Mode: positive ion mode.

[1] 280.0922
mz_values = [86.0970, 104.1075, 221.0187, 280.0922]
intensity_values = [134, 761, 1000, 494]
[M+Na]+ of C8H20NO6P: Glycero-3-phosphocholine, C[N+](C)(C)CCOP(=O)([O-])OCC(O)CO. Likely class: Glycerophospholipids. Confidence 0.98. RT 37 s.
Possible structures for C8H20NO6P [M+Na]+ (probability): Glycero-3-phosphocholine, C[N+](C)(C)CCOP(=O)([O-])OCC(O)CO (0.98) | none of these (0.02)
Annotated peaks: 280.0922 C8H20NNaO6P+ precursor | 221.0187 C5H11NaO6P+ (piece *CCOP(=O)([O-])OCC(O)CO) | 104.1075 C5H14NO+ choline | 86.0970 C5H12N+

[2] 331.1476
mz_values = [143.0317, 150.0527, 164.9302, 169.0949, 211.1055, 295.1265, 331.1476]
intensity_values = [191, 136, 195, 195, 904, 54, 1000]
C12H24N2NaO7+; most likely C12H24N2O7 as [M+Na]+. No structure assigned. Confidence 0.92. RT 36 s.
Possible structures for C12H24N2O7 [M+Na]+ (probability): NCCCCC(NC(C=O)C(O)C(O)C(O)CO)C(=O)O (in silico) (0.09) | NC(CCCCNC(C=O)C(O)C(O)C(O)CO)C(=O)O (0.07) | NC(CCCCNC1OC(CO)C(O)C(O)C1O)C(=O)O (0.06) | Glucoselysine, NC(CCCCNC1C(O)OC(CO)C(O)C1O)C(=O)O (0.05) | none of these (0.73)
Annotated peaks: 331.1476 C12H24N2NaO7+ precursor | 211.1055 C8H16N2NaO3+ | 169.0949 C6H14N2NaO2+ | 150.0527 C6H9NNaO2+ | 143.0317 C4H8NaO4+

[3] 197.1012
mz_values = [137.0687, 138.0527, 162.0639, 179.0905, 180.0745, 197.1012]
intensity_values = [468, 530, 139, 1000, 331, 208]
[M+Na]+, C6H14N4O2, N=C(N)NCCCC(N)C(=O)O, Arginine [level 2]. RT 37 s.
Annotated peaks: 197.1012 C6H14N4NaO2+ precursor | 180.0745 C6H11N3NaO2+ (NH3 lost) | 179.0905 C6H12N4NaO+ (H2O lost) | 138.0527 C5H9NNaO2+ (CH5N3 lost) | 137.0687 C5H10N2NaO+ (CH4N2O lost)

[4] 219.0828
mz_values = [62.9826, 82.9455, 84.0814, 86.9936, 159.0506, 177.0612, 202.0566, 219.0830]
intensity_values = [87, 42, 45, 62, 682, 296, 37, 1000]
No annotation. RT 36 s.

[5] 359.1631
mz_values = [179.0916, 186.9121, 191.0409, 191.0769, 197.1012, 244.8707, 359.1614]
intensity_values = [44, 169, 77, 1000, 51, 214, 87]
Not annotated. RT 37 s.

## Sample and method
Species: Bacteroides vulgatus
MS platform: Q Exactive
Treatment: chemical mixture added
Strain: ATCC 8482
Time: 6 h
Extract: methanol-water 1:1
Method: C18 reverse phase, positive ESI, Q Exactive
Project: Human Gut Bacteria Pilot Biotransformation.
